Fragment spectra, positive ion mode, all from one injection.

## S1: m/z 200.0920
154.0862	100	C8H12NO2+ loss of CH2O2
200.0920	21	C9H14NO4+ (precursor)
126.0915	15	C7H12NO+ loss of C2H2O3
155.0895	10
182.0813	8	C9H12NO3+ loss of H2O
84.0444	5	C4H6NO+
130.0500	5	C5H8NO3+ loss of C4H6O
86.0964	5	C5H12N+
156.1018	4	C8H14NO2+ loss of CO2
121.0649	3
ID: Best ion formula, uncertain: C9H14NO4+. tR 0.6 min.

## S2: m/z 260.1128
214.1074	100	C10H16NO4+ loss of CH2O2
130.0500	66	C5H8NO3+
85.0648	45	C5H9O+
215.1106	12
84.0444	12	C4H6NO+
260.1126	12	C11H18NO6+ (precursor)
168.1018	10	C9H14NO2+ loss of C2H4O4
242.1496	10
86.0964	10	C5H12N+
197.1287	7
ID: Likely formula C11H17NO6 ([M+H]+, ion C11H18NO6+). tR 0.6 min.

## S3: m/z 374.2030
132.0769	100	C4H10N3O2+
243.1086	72	C9H15N4O4+
86.0964	71	C5H12N+
87.0553	68	C3H7N2O+
226.0821	60	C9H12N3O4+
70.0654	50	C4H8N+
209.0560	29
84.0444	28	C4H6NO+
263.1059	25
115.0503	24	C4H7N2O2+
ID: Likely formula C15H27N5O6 ([M+H]+, ion C15H28N5O6+). tR 0.6 min.
Possible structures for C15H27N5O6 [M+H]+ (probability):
- Asn-Gln-Ile, CCC(C)C(NC(=O)C(CCC(N)=O)NC(=O)C(N)CC(N)=O)C(=O)O 9%
- Asn-Gln-Leu, CC(C)CC(NC(=O)C(CCC(N)=O)NC(=O)C(N)CC(N)=O)C(=O)O 7%
- other 84%

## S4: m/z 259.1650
259.1649	100	C12H23N2O4+ (precursor)
214.1075	86	C10H16NO4+ loss of C2H7N
130.0501	53	C5H8NO3+
112.1121	40	C7H14N+
86.0965	30	C5H12N+
85.0648	29	C5H9O+
146.0813	29	C6H12NO3+
101.0597	22	C5H9O2+
197.1288	19	C10H17N2O2+ loss of C2H6O2
84.0444	18	C4H6NO+
ID: Likely formula C12H22N2O4 ([M+H]+, ion C12H23N2O4+). tR 0.7 min.

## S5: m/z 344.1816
116.0707	100	C5H10NO2+
70.0654	72	C4H8N+
86.0964	57	C5H12N+
231.0974	54	C9H15N2O5+
72.0810	32	C4H10N+
183.1129	23	C9H15N2O2+
118.0864	22	C5H12NO2+
283.1285	21	C13H19N2O5+ loss of C2H7NO
182.1290	16	C9H16N3O+
201.1236	13	C9H17N2O3+
ID: Likely formula C15H25N3O6 ([M+H]+, ion C15H26N3O6+). Class: Polypeptides. tR 0.7 min.
Possible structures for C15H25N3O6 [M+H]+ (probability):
- Ile-Asp-Pro, CCC(C)C(N)C(=O)NC(CC(=O)O)C(=O)N1CCCC1C(=O)O 49%
- Leu-Asp-Pro, CC(C)CC(N)C(=O)NC(CC(=O)O)C(=O)N1CCCC1C(=O)O 11%
- other 40%

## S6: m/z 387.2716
387.2712	100	C17H35N6O4+ (precursor)
70.0654	80	C4H8N+
86.0964	42	C5H12N+
84.0445	22	C4H6NO+
211.1557	20	C10H19N4O+
129.0660	19	C5H9N2O2+
274.1873	18	C11H24N5O3+
112.0869	18	C5H10N3+
72.0810	17	C4H10N+
240.0975	16
ID: Likely formula C17H34N6O4 ([M+H]+, ion C17H35N6O4+). Class: Polypeptides. tR 0.7 min.

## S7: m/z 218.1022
130.0501	100	C5H8NO3+ loss of C4H8O2
148.0605	61	C5H10NO4+ loss of C4H6O
84.0444	35	C4H6NO+
102.0549	26	C4H8NO2+
172.1331	24
60.0448	23	C2H6NO+
132.1021	22	C6H14NO2+ loss of C3H2O3
86.0964	18	C5H12N+
173.1287	17
71.0494	12	C4H7O+
ID: Likely formula C9H15NO5 ([M+H]+, ion C9H16NO5+). Class: Carboxylic acids and derivatives. tR 0.7 min.
Possible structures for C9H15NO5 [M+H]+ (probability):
- 2-(butanoylamino)pentanedioic acid, CCCC(=O)NC(CCC(=O)O)C(=O)O 41%
- other 59%

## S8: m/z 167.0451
140.0344	100	C6H6NO3+ loss of HCN
167.0451	98	C7H7N2O3+ (precursor)
84.9597	8
120.0808	8
141.0377	6
112.0393	4
ID: Likely formula C7H6N2O3 ([M+H]+, ion C7H7N2O3+). Class: Pyridines and derivatives. tR 0.8 min.
Possible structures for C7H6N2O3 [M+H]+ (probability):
- 6-carbamoylpyridine-2-carboxylic acid, NC(=O)c1cccc(C(=O)O)n1 12%
- 2-carbamoylpyridine-4-carboxylic acid, NC(=O)c1cc(C(=O)O)ccn1 8%
- other 80%

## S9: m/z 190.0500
146.0602	100	C9H8NO+ loss of CO2
162.0549	52	C9H8NO2+ loss of CO
147.0635	11
128.0496	6	C9H6N+ loss of CH2O3
163.0581	6
132.0479	4
ID: Likely formula C10H7NO3 ([M+H]+, ion C10H8NO3+). tR 0.8 min.

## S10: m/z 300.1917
187.1079	100	C8H15N2O3+
70.0654	62	C4H8N+
86.0964	26	C5H12N+
300.1916	14	C14H26N3O4+ (precursor)
102.0913	11
183.1494	11	C10H19N2O+
211.1442	9	C11H19N2O2+ loss of C3H7NO2
188.1113	9
185.1651	4
72.0810	4	C4H10N+
ID: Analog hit: diprotin A | CCC(C)C(N)C(=O)N1CCCC1C(=O)NC(C(=O)O)C(C)CC | [M+H]+ | delta -42.0470 | -C3H6. Likely C14H25N3O4, observed as [M+H]+. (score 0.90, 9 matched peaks). tR 0.8 min.

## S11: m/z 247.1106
116.0707	100	C5H10NO2+
70.0654	89	C4H8N+
104.0528	74	C4H10NS+
86.0964	58	C5H12N+
56.0499	33	C3H6N+
201.1237	31	C9H17N2O3+ loss of CH2S
247.1095	27	C10H19N2O3S+ (precursor)
230.1033	26
72.0810	23	C4H10N+
132.1020	18	C6H14NO2+
ID: Ion formula C10H19N2O3S+; adduct and structure open. Class: Carboxylic acids and derivatives. tR 0.8 min.

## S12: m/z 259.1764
259.1764	100	C11H23N4O3+ (precursor)
158.0923	32	C6H12N3O2+
175.1190	25	C6H15N4O2+ loss of C5H8O
200.1284	23	C10H18NO3+ loss of CH5N3
242.1496	21	C11H20N3O3+ loss of NH3
112.1121	19
70.0654	17	C4H8N+
116.0707	14	C5H10NO2+
115.0867	13	C5H11N2O+
146.0813	12
ID: Formula C11H22N4O3, ion [M+H]+. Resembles Arg-C5:0 (CCCCC(=O)NC(CCCNC(=N)N)C(=O)O) but not peak for peak; possibly an isomer. tR 0.8 min.

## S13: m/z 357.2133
70.0654	100	C4H8N+
245.1130	78	C10H17N2O5+
86.0965	72	C5H12N+
132.1021	59	C6H14NO2+
339.2027	49	C16H27N4O4+ loss of H2O
209.0922	40	C10H13N2O3+
181.0972	38	C9H13N2O2+
208.1082	29	C10H14N3O2+
180.1132	20	C9H14N3O+
116.0707	14	C5H10NO2+
ID: Likely formula C16H28N4O5 ([M+H]+, ion C16H29N4O5+). tR 0.8 min.

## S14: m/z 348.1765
217.0818	100	C8H13N2O5+
189.0873	91	C7H13N2O4+
171.0764	73	C7H11N2O3+
167.0816	72	C8H11N2O2+
86.0965	63	C5H12N+
70.0654	60	C4H8N+
74.0603	48	C3H8NO+
132.1021	44	C6H14NO2+
129.0659	33	C5H9N2O2+
279.1335	32
ID: Likely formula C14H25N3O7 ([M+H]+, ion C14H26N3O7+). tR 0.9 min.

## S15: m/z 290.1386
290.1384	100	C16H20NO4+ (precursor)
81.0336	56	C5H5O+
275.1150	36	C15H17NO4+•
276.1187	6
86.0965	5	C5H12N+
152.0707	5	C8H10NO2+
72.0810	4	C4H10N+
86.0601	4	C4H8NO+
82.0369	4
132.0658	3	C5H10NO3+
ID: Best ion formula, uncertain: C16H20NO4+. tR 0.9 min.

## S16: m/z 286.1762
127.0867	100	C6H11N2O+
70.0654	88	C4H8N+
155.0815	47	C7H11N2O2+
173.0921	41	C7H13N2O3+
86.0965	20	C5H12N+
143.1180	18	C7H15N2O+
72.0810	16	C4H10N+
128.0708	15	C6H10NO2+
229.1544	15	C11H21N2O3+ loss of C2H3NO
174.0874	12	C6H12N3O3+
ID: Likely formula C13H23N3O4 ([M+H]+, ion C13H24N3O4+). tR 0.9 min.

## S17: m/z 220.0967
220.0966	100	C12H14NO3+ (precursor)
100.0756	24	C5H10NO+
115.0390	5	C5H7O3+
174.1124	3
157.0130	3
139.0029	3
176.0706	3	C10H10NO2+ loss of C2H4O
178.0499	3	C9H8NO3+ loss of C3H6
157.0497	3
90.0549	2	C3H8NO2+
ID: Ion formula C12H14NO3+; adduct and structure open. tR 0.9 min.

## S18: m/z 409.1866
188.0708	100	C11H10NO2+
205.0972	28	C11H13N2O2+
146.0601	18	C9H8NO+
189.0742	14
206.1007	4
144.0808	3
136.0759	3
ID: Ion formula C22H25N4O4+; adduct and structure open. Class: Indoles and derivatives. tR 1.0 min.
Possible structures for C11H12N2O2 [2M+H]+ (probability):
- Tryptophan, NC(Cc1c[nH]c2ccccc12)C(=O)O 30%
- other 70%

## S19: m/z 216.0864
142.0500	100	C6H8NO3+ loss of C3H6O2
114.0550	45	C5H8NO2+
172.1331	28
84.0444	17	C4H6NO+
170.0448	9	C7H8NO4+ loss of C2H6O
70.0654	8	C4H8N+
143.0533	6
170.0813	6	C8H12NO3+ loss of CH2O2
72.0810	5	C4H10N+
216.0868	4	C9H14NO5+ (precursor)
ID: Likely formula C9H13NO5 ([M+H]+, ion C9H14NO5+). Class: Carboxylic acids and derivatives. tR 1.1 min.

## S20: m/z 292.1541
292.1538	100	C16H22NO4+ (precursor)
274.1433	20	C16H20NO3+ loss of H2O
70.0653	13	C4H8N+
183.0805	12	C13H11O+
114.0549	10	C5H8NO2+
96.0444	8	C5H6NO+
86.0965	7	C5H12N+
179.0703	6	C10H11O3+
215.1067	6	C14H15O2+ loss of C2H7NO2
120.0807	4	C8H10N+
ID: Likely formula C16H21NO4 ([M+H]+, ion C16H22NO4+). tR 1.1 min.
Possible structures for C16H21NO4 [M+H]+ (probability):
- Scillisecocrinine, COc1cc(C23C=CC(O)CC2NCC3)c(CO)cc1O 8%
- COc1cc2c(cc1O)CN1CC(O)C23CCC(O)CC13 (in silico) 5%
- other 87%

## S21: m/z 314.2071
70.0654	100	C4H8N+
215.1389	86	C10H19N2O3+ loss of C5H9NO
72.0810	23	C4H10N+
314.2070	22	C15H28N3O4+ (precursor)
229.1545	17	C11H21N2O3+ loss of C4H7NO
157.0970	17	C7H13N2O2+
169.1335	15	C9H17N2O+
216.1425	12
197.1287	10	C10H17N2O2+
185.0923	9	C8H13N2O3+
ID: Likely formula C15H27N3O4 ([M+H]+, ion C15H28N3O4+). tR 1.1 min.

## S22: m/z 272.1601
212.0918	100	C10H14NO4+ loss of C2H8N2
166.0862	93	C9H12NO2+
86.0964	70	C5H12N+
113.0710	62	C5H9N2O+
178.1228	34	C11H16NO+ loss of CH6N2O3
69.0701	31	C5H9+
141.1025	28	C7H13N2O+
70.0654	25	C4H8N+
229.1180	24	C10H17N2O4+ loss of C2H5N
187.1079	22	C8H15N2O3+ loss of C4H7NO
ID: Likely formula C12H21N3O4 ([M+H]+, ion C12H22N3O4+). Class: Carboxylic acids and derivatives. tR 1.1 min.

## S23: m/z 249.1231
231.1127	100	C13H15N2O2+ loss of H2O
249.1228	65	C13H17N2O3+ (precursor)
232.0968	59	C13H14NO3+ loss of NH3
158.0963	35	C11H12N+ loss of C2H5NO3
113.0709	23	C5H9N2O+
86.0965	22	C5H12N+
172.0756	22	C11H10NO+ loss of C2H7NO2
214.0864	21	C13H12NO2+ loss of H2O + NH3
232.1152	17
138.0534	16
ID: Ion formula C13H17N2O3+; adduct and structure open. tR 1.2 min.

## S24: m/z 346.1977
72.0810	100	C4H10N+
86.0964	61	C5H12N+
229.1181	59	C10H17N2O4+
201.1238	44	C9H17N2O3+
199.1808	25	C11H23N2O+
183.1130	17	C9H15N2O2+
70.0654	14	C4H8N+
102.0549	14	C4H8NO2+
227.1755	9	C12H23N2O2+
230.1215	6
ID: Likely formula C15H27N3O6 ([M+H]+, ion C15H28N3O6+). tR 1.3 min.

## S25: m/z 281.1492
72.0810	100	C4H10N+
281.1490	18	C14H21N2O4+ (precursor)
182.0814	13	C9H12NO3+ loss of C5H9NO
136.0760	12	C8H10NO+
120.0809	7
55.0547	7	C4H7+
165.0546	6	C9H9O3+
166.0863	4
70.0653	4
140.0709	4
ID: Formula C14H20N2O4, ion [M+H]+. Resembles Val-Tyr (CC(C)C(N)C(=O)NC(Cc1ccc(O)cc1)C(=O)O) but not peak for peak; possibly an isomer. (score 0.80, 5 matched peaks). tR 1.4 min.

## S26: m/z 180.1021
120.0809	100	C8H10N+ loss of C2H4O2
111.9683	21
121.0842	11
180.1020	9	C10H14NO2+ (precursor)
121.0648	7	C8H9O+ loss of C2H5NO
136.0759	6	C8H10NO+ loss of C2H4O
129.9791	5
139.9635	5
157.9739	4
ID: Methyl l-phenylalaninate, COC(=O)C(N)Cc1ccccc1 or a close isomer (C10H13NO2, [M+H]+). tR 1.4 min.
Possible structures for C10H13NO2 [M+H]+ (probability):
- Methyl l-phenylalaninate, COC(=O)C(N)Cc1ccccc1 49%
- other 51%

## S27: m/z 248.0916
202.0865	100	C12H12NO2+ loss of CH2O2
120.0809	41	C8H10N+
123.0442	26	C7H7O2+
165.0546	22	C9H9O3+ loss of C4H5NO
102.0550	16	C4H8NO2+
147.0441	13	C9H7O2+
203.0898	12
81.0335	11	C5H5O+
119.0493	10	C8H7O+
86.0964	9
ID: Likely formula C13H13NO4 ([M+H]+, ion C13H14NO4+). tR 1.4 min.
Possible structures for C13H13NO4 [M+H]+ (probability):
- 2-(but-2-ynoylamino)-3-(4-hydroxyphenyl)propanoic acid, CC#CC(=O)NC(Cc1ccc(O)cc1)C(=O)O 38%
- other 62%

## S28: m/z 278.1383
278.1383	100	C15H20NO4+ (precursor)
140.1072	34	C8H14NO+
86.0964	13	C5H12N+
70.0654	11	C4H8N+
149.0234	9	C8H5O3+
124.1121	6	C8H14N+
74.0602	5	C3H8NO+
141.1105	5
81.0335	5	C5H5O+
116.0707	5	C5H10NO2+
ID: Likely formula C15H19NO4 ([M+H]+, ion C15H20NO4+). tR 1.4 min.

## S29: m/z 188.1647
188.1646	100	C10H22NO2+ (precursor)
101.0597	36	C5H9O2+ loss of C5H13N
100.0756	22	C5H10NO+ loss of C5H12O
88.1120	15	C5H14N+
146.0602	11
55.0547	8	C4H7+
142.0501	8
130.0498	7
72.0810	6	C4H10N+
120.0809	6
ID: Likely formula C10H21NO2 ([M+H]+, ion C10H22NO2+). tR 1.4 min.

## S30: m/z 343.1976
70.0654	100	C4H8N+
163.0422	44
309.1441	33
229.1544	31	C11H21N2O3+
86.0965	25	C5H12N+
267.1341	21	C13H19N2O4+ loss of C2H8N2O
155.0816	17	C7H11N2O2+
145.0321	16
326.1712	10	C15H24N3O5+ loss of NH3
185.0925	9	C8H13N2O3+
ID: Likely formula C15H26N4O5 ([M+H]+, ion C15H27N4O5+). tR 1.5 min.

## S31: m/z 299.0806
163.0422	100	C6H11O3S+
61.0110	62	C2H5S+
145.0319	61	C6H9O2S+
70.0654	50
75.0264	35	C3H7S+
97.0283	34	C5H5O2+
229.1547	32
141.1024	18
137.0462	17	C5H5N4O+
86.0965	14
ID: [M+H]+ of C11H14N4O4S. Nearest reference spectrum 5'-Methylthioinosine, CSCC1OC(n2cnc3c(=O)nc[nH]c32)C(O)C1O; the fit is partial, so an isomer is as likely. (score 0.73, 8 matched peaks). tR 1.5 min.

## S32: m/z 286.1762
127.0867	100	C6H11N2O+
70.0653	82	C4H8N+
155.0815	54	C7H11N2O2+
116.0707	30	C5H10NO2+
86.0964	22	C5H12N+
229.1548	18	C11H21N2O3+ loss of C2H3NO
215.1389	16	C10H19N2O3+ loss of C3H5NO
142.1227	9	C8H16NO+
143.1181	9	C7H15N2O+
84.0808	8	C5H10N+
ID: Likely formula C13H23N3O4 ([M+H]+, ion C13H24N3O4+). Class: Polypeptides. tR 1.6 min.

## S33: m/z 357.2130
187.1079	100	C8H15N2O3+
70.0654	63	C4H8N+
86.0964	24	C5H12N+
132.1021	22	C6H14NO2+
209.0922	14	C10H13N2O3+
143.1181	14	C7H15N2O+
181.0972	11	C9H13N2O2+
188.1114	9
229.1547	5	C11H21N2O3+
84.0445	4
ID: Likely formula C16H28N4O5 ([M+H]+, ion C16H29N4O5+). Class: Polypeptides. tR 1.6 min.

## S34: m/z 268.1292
110.0713	100	C5H8N3+
156.0766	68	C6H10N3O2+
268.1299	46	C12H18N3O4+ (precursor)
222.1239	22	C11H16N3O2+ loss of CH2O2
96.0444	13	C5H6NO+
148.1127	10	C10H14N+
57.0704	10	C4H9+
160.0758	10	C10H10NO+
70.0655	9	C4H8N+
91.8886	8
ID: Likely formula C12H17N3O4 ([M+H]+, ion C12H18N3O4+). Class: Carboxylic acids and derivatives. tR 1.6 min.

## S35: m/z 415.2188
229.1545	100	C11H21N2O3+
70.0654	87	C4H8N+
86.0964	10	C5H12N+
141.0661	9	C6H9N2O2+
230.1577	9
72.0809	8	C4H10N+
159.0763	7	C6H11N2O3+
84.0807	6	C5H10N+
183.1494	5	C10H19N2O+
71.0687	5
ID: Likely formula C18H30N4O7 ([M+H]+, ion C18H31N4O7+). tR 1.6 min.

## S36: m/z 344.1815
70.0654	100	C4H8N+
86.0964	53	C5H12N+
185.0922	34	C8H13N2O3+
229.1546	23	C11H21N2O3+
213.0867	16	C9H13N2O4+
199.1812	13	C11H23N2O+
167.0816	12	C8H11N2O2+
71.0687	7
309.1437	7	C15H21N2O5+ loss of H2O + NH3
215.1390	6	C10H19N2O3+
ID: Likely formula C15H25N3O6 ([M+H]+, ion C15H26N3O6+). tR 1.6 min.

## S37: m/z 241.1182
134.0966	100	C9H12N+
224.0916	61	C11H14NO4+ loss of NH3
129.1024	55	C6H13N2O+
70.0653	55	C4H8N+
198.1129	53	C10H16NO3+ loss of HNCO
116.9634	40
197.1287	35	C10H17N2O2+ loss of CO2
84.0808	34	C5H10N+
198.0215	24
130.0865	24	C6H12NO2+
ID: Ion formula C11H17N2O4+; adduct and structure open. tR 1.7 min.

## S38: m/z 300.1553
197.1287	100	C10H17N2O2+
86.0964	56	C5H12N+
129.0660	30	C5H9N2O2+
84.0444	26	C4H6NO+
116.0708	11	C5H10NO2+
198.1322	11
76.0394	10	C2H6NO2+
225.1230	10	C11H17N2O3+ loss of C2H5NO2
70.0653	7	C4H8N+
69.0701	7	C5H9+
ID: Likely formula C13H21N3O5 ([M+H]+, ion C13H22N3O5+). tR 1.7 min.

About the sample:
Organism or sample type: Homo sapiens
Mass spectrometer: Q Exactive
Preparation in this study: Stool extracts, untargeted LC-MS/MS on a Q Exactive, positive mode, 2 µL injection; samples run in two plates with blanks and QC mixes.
Material: stool
Clinical group: schizophrenia
Method: positive mode, Q Exactive
Title: Schizophrenia and aging study
